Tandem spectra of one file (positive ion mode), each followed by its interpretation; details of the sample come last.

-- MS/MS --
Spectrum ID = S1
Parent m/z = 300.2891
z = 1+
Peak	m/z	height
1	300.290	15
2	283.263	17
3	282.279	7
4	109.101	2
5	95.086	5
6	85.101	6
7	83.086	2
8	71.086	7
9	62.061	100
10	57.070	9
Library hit: Palmitoylethanolamide; C18H37NO2; [M+H]+; CCCCCCCCCCCCCCCC(=O)NCCO. Chain, branch and double-bond positions are not determined. Retention time: 435 s.
Peak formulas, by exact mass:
  57.070 = C4H9+
  62.061 = C2H8NO+
  71.086 = C5H11+
  83.086 = C6H11+
  85.101 = C6H13+
  95.086 = C7H11+
  109.101 = C8H13+
  282.279 = C18H36NO+ (H2O lost)
  283.263 = C18H35O2+ (NH3 lost)
  300.290 = C18H38NO2+ precursor

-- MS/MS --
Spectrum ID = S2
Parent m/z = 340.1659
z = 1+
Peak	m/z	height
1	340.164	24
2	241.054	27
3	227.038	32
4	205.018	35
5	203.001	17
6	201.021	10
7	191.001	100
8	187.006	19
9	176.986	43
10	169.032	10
No confident match or formula. Retention time: 475 s.

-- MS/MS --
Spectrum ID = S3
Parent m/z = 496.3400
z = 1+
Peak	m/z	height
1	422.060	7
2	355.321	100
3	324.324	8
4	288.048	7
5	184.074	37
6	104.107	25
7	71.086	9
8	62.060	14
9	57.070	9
Ion formula C24H51NO7P+; adduct and structure open. Likely class: Glycerophospholipids. Retention time: 429 s.
Peak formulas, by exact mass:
  57.070 = C4H9+
  62.060 = C2H8NO+
  71.086 = C5H11+
  104.107 = C5H14NO+
  184.074 = C5H15NO4P+
  355.321 = C22H43O3+

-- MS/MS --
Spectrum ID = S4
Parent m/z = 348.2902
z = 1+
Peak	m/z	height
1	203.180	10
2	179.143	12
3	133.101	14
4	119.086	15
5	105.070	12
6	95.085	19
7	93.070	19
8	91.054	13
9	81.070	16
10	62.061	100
[M+H]+ of NAE 20:4, C22H37NO2 (rule-based lipid annotation). Double-bond position and branching are not determined. Retention time: 421 s.
Peak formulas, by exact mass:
  62.061 = C2H8NO+
  81.070 = C6H9+
  91.054 = C7H7+
  93.070 = C7H9+
  95.085 = C7H11+
  105.070 = C8H9+
  119.086 = C9H11+
  133.101 = C10H13+
  179.143 = C12H19O+
  203.180 = C15H23+

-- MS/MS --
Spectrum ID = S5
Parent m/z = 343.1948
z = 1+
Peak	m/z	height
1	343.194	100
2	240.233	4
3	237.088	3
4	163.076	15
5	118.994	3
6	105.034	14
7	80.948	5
No confident match or formula. Retention time: 469 s.

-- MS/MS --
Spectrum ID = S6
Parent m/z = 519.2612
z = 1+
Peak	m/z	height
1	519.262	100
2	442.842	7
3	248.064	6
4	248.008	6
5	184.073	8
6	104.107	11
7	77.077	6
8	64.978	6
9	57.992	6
No annotation. Retention time: 476 s.

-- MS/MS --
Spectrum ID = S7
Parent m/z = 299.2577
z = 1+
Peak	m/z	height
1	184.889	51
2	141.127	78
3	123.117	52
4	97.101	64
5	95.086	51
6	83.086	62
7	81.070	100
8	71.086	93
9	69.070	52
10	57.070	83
Ion formula C18H35O3+; adduct and structure open. Likely class: Fatty Acyls. Retention time: 430 s.
Peak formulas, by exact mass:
  57.070 = C4H9+
  69.070 = C5H9+
  71.086 = C5H11+
  81.070 = C6H9+
  83.086 = C6H11+
  95.086 = C7H11+
  97.101 = C7H13+
  123.117 = C9H15+
  141.127 = C9H17O+

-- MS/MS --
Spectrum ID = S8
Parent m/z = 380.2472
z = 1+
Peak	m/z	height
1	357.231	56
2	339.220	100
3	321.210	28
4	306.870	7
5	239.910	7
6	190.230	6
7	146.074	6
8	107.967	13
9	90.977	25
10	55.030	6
Unknown. Retention time: 419 s.

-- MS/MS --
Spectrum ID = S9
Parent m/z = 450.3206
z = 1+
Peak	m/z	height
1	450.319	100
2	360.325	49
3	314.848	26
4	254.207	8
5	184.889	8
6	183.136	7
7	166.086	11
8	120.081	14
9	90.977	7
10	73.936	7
Not annotated. Retention time: 450 s.

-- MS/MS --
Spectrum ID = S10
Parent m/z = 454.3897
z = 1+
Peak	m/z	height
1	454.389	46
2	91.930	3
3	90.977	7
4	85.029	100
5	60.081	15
Ion formula C27H52NO4+; adduct and structure open. Likely class: Fatty Acyls. Retention time: 444 s.
Peak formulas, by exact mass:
  60.081 = C3H10N+
  85.029 = C4H5O2+
  454.389 = C27H52NO4+ precursor

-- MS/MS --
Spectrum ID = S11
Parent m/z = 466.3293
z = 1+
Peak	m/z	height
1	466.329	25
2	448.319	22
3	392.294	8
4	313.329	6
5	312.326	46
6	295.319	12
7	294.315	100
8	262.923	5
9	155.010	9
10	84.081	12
Likely formula C23H48NO6P ([M+H]+, ion C23H49NO6P+). Likely class: Glycerophospholipids. Retention time: 421 s.
Ranked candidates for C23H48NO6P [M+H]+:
  CCCCCCCCC=CCCCCCCCCNCCOP(=O)(O)OCC(O)CO (in silico): 0.09
  other: 0.91
Peak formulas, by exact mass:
  84.081 = C5H10N+
  155.010 = C3H8O5P+
  294.315 = C20H40N+
  312.326 = C20H42NO+
  392.294 = C20H43NO4P+ (C3H6O2 lost)
  448.319 = C23H47NO5P+ (H2O lost)
  466.329 = C23H49NO6P+ precursor

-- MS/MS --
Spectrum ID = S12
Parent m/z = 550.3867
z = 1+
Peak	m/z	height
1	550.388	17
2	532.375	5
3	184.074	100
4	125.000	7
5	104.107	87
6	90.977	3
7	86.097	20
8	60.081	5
Fragments are those of a lysophosphatidylcholine. Mass fits LPC 20:1, C28H56NO7P, as [M+H]+. Retention time: 422 s.
Peak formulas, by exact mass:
  60.081 = C3H10N+
  86.097 = C5H12N+
  104.107 = C5H14NO+
  125.000 = C2H6O4P+
  184.074 = C5H15NO4P+
  532.375 = C28H55NO6P+ (H2O lost)
  550.388 = C28H57NO7P+ precursor

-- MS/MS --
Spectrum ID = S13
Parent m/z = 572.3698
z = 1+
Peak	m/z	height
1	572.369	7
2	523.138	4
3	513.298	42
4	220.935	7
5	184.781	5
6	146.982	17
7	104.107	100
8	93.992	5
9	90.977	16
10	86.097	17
Likely formula C28H56NO7P ([M+Na]+, ion C28H56NNaO7P+). Likely class: Glycerophospholipids. Retention time: 422 s.
Peak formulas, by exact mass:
  86.097 = C5H12N+
  93.992 = C4NO2+
  104.107 = C5H14NO+
  146.982 = C2H5NaO4P+
  513.298 = C25H47NaO7P+ (C3H9N lost)
  572.369 = C28H56NNaO7P+ precursor

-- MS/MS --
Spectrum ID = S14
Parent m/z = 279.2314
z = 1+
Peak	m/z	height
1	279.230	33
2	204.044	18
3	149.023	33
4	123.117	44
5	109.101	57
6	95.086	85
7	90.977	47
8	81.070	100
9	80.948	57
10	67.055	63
Ion formula C18H31O2+; adduct and structure open. Retention time: 450 s.
Peak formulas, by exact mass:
  67.055 = C5H7+
  81.070 = C6H9+
  95.086 = C7H11+
  109.101 = C8H13+
  123.117 = C9H15+
  279.230 = C18H31O2+ precursor

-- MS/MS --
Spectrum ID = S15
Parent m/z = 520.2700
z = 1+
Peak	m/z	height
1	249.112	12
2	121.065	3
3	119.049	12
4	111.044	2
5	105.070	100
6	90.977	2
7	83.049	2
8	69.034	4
No annotation. Retention time: 448 s.

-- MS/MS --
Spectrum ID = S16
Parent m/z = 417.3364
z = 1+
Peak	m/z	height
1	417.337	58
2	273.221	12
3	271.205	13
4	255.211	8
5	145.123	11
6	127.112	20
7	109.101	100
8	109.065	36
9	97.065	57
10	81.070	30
Likely formula C27H44O3 ([M+H]+, ion C27H45O3+). Likely class: Steroids and steroid derivatives. Retention time: 425 s.
Ranked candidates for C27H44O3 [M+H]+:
  20,22-Dihydroxycholest-4-en-3-one, CC(C)CCC(O)C(C)(O)C1CCC2C3CCC4=CC(=O)CCC4(C)C3CCC21C: 0.31
  CC(C(O)CCC(C)(C)O)C1CCC2C3CCC4=CC(=O)CCC4(C)C3CCC12C: 0.09
  CC(C)CC(O)CC(C)(O)C1CCC2C3CCC4=CC(=O)CCC4(C)C3CCC21C: 0.08
  stachsterol, CC(C)(O)CCCC(C)(O)C1CCC2C3CCC4=CC(=O)CCC4(C)C3CCC21C: 0.04
  other: 0.48
Peak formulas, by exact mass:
  81.070 = C6H9+
  97.065 = C6H9O+
  109.065 = C7H9O+
  109.101 = C8H13+
  127.112 = C8H15O+
  145.123 = C8H17O2+
  255.211 = C19H27+
  271.205 = C19H27O+
  273.221 = C19H29O+
  417.337 = C27H45O3+ precursor

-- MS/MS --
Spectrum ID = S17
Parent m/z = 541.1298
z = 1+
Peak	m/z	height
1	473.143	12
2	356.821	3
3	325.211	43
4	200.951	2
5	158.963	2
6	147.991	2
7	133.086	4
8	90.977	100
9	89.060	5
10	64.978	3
Not annotated. Retention time: 474 s.

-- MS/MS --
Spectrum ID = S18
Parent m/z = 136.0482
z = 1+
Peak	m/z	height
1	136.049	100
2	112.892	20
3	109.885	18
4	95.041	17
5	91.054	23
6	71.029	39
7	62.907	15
No confident match or formula. Retention time: 478 s.

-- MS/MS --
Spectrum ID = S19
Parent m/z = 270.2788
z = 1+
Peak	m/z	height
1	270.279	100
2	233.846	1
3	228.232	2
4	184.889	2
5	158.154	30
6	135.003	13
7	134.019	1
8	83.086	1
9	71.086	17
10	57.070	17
Likely formula C17H35NO ([M+H]+, ion C17H36NO+). Retention time: 471 s.
Ranked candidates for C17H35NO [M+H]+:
  N-octylnonanamide, CCCCCCCCNC(=O)CCCCCCCC: 0.14
  N,N-bis(2-ethylhexyl)formamide, CCCCC(CC)CN(C=O)CC(CC)CCCC: 0.12
  N,N-dioctylformamide, CCCCCCCCN(C=O)CCCCCCCC: 0.04
  7-methyl-N-octyloctanamide, CCCCCCCCNC(=O)CCCCCC(C)C: 0.04
  other: 0.66
Peak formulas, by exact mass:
  57.070 = C4H9+
  71.086 = C5H11+
  83.086 = C6H11+
  158.154 = C9H20NO+
  228.232 = C14H30NO+ (C3H6 lost)
  270.279 = C17H36NO+ precursor

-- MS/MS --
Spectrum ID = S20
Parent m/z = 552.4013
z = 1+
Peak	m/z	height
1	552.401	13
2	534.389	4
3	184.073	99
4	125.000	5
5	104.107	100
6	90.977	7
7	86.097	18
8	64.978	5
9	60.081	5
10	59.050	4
lysophosphatidylcholine; LPC 20:0; C28H58NO7P; [M+H]+. Retention time: 455 s.
Peak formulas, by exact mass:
  60.081 = C3H10N+
  86.097 = C5H12N+
  104.107 = C5H14NO+
  125.000 = C2H6O4P+
  184.073 = C5H15NO4P+
  552.401 = C28H59NO7P+ precursor

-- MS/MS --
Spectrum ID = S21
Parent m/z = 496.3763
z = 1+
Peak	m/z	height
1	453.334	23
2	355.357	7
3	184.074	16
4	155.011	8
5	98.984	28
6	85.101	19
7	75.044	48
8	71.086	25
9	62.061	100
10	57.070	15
Ion formula C25H55NO6P+; adduct and structure open. Likely class: Glycerophospholipids. Retention time: 461 s.
Peak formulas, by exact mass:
  57.070 = C4H9+
  62.061 = C2H8NO+
  71.086 = C5H11+
  75.044 = C3H7O2+
  85.101 = C6H13+
  98.984 = H4O4P+
  155.011 = C3H8O5P+
  184.074 = C5H15NO4P+
  355.357 = C23H47O2+
  453.334 = C23H50O6P+ (C2H5N lost)

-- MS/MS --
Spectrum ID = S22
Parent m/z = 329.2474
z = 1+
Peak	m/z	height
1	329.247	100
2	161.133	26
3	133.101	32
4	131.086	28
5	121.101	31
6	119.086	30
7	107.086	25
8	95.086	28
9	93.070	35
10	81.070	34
Ion formula C22H33O2+; adduct and structure open. Likely class: Fatty Acyls. Retention time: 464 s.
Peak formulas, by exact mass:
  81.070 = C6H9+
  93.070 = C7H9+
  95.086 = C7H11+
  107.086 = C8H11+
  119.086 = C9H11+
  121.101 = C9H13+
  131.086 = C10H11+
  133.101 = C10H13+
  161.133 = C12H17+
  329.247 = C22H33O2+ precursor

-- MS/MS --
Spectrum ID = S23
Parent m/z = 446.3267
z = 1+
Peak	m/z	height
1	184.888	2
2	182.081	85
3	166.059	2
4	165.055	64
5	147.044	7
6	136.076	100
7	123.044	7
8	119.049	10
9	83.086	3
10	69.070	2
Ion formula C27H44NO4+; adduct and structure open. Likely class: Carboxylic acids and derivatives. Retention time: 451 s.
Peak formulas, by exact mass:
  119.049 = C8H7O+
  123.044 = C7H7O2+
  136.076 = C8H10NO+
  147.044 = C9H7O2+
  165.055 = C9H9O3+
  182.081 = C9H12NO3+

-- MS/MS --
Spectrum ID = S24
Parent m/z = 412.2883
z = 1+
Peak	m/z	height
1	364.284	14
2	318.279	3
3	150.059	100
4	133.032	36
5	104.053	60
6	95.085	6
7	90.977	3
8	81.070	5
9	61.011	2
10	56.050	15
Likely formula C23H41NO3S ([M+H]+, ion C23H42NO3S+). Likely class: Carboxylic acids and derivatives. Retention time: 454 s.
Peak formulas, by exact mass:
  56.050 = C3H6N+
  81.070 = C6H9+
  95.085 = C7H11+
  104.053 = C4H10NS+
  133.032 = C5H9O2S+
  150.059 = C5H12NO2S+
  364.284 = C22H38NO3+ (CH4S lost)

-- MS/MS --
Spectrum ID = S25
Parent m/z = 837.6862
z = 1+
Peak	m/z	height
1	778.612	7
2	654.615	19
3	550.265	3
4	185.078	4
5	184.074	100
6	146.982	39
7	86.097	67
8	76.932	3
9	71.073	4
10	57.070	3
No annotation. Retention time: 464 s.

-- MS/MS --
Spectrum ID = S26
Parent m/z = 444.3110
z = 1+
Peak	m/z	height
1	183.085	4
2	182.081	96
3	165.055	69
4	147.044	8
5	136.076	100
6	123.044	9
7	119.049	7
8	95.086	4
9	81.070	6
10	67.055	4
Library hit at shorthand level: FA 18:2 amide of tyrosine | C27H41NO4 | [M+H]+. Belongs to N-acyl amide. Retention time: 426 s.
Peak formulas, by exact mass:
  81.070 = C6H9+
  95.086 = C7H11+
  119.049 = C8H7O+
  123.044 = C7H7O2+
  136.076 = C8H10NO+
  147.044 = C9H7O2+
  165.055 = C9H9O3+
  182.081 = C9H12NO3+

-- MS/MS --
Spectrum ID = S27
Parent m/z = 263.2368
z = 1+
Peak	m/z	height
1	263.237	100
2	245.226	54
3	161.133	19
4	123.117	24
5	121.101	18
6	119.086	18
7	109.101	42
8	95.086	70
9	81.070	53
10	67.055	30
Ion formula C18H31O+; adduct and structure open. Retention time: 475 s.
Peak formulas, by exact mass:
  67.055 = C5H7+
  81.070 = C6H9+
  95.086 = C7H11+
  109.101 = C8H13+
  119.086 = C9H11+
  121.101 = C9H13+
  123.117 = C9H15+
  161.133 = C12H17+
  245.226 = C18H29+ (H2O lost)
  263.237 = C18H31O+ precursor

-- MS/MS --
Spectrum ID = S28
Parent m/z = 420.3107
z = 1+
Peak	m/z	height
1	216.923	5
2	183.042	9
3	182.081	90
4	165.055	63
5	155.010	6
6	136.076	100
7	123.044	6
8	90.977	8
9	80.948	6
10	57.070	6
Putatively Tyr-C16:0 (C25H41NO4, [M+H]+): CCCCCCCCCCCCCCCC(=O)NC(Cc1ccc(O)cc1)C(=O)O Branching and double-bond position are not determined by this spectrum. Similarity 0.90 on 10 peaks. Retention time: 441 s.
Peak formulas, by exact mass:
  57.070 = C4H9+
  123.044 = C7H7O2+
  136.076 = C8H10NO+
  165.055 = C9H9O3+
  182.081 = C9H12NO3+

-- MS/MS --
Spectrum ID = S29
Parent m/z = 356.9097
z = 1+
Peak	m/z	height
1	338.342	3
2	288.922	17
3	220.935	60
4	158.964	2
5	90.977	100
Unknown. Retention time: 429 s.

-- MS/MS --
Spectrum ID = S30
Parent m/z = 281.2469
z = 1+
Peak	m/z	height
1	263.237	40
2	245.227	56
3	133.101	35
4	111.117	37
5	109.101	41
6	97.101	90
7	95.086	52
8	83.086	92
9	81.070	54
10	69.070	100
Ion formula C18H33O2+; adduct and structure open. Likely class: Fatty Acyls. Retention time: 473 s.
Peak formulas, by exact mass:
  69.070 = C5H9+
  81.070 = C6H9+
  83.086 = C6H11+
  95.086 = C7H11+
  97.101 = C7H13+
  109.101 = C8H13+
  111.117 = C8H15+
  133.101 = C10H13+
  245.227 = C18H29+ (2 H2O lost)
  263.237 = C18H31O+ (H2O lost)
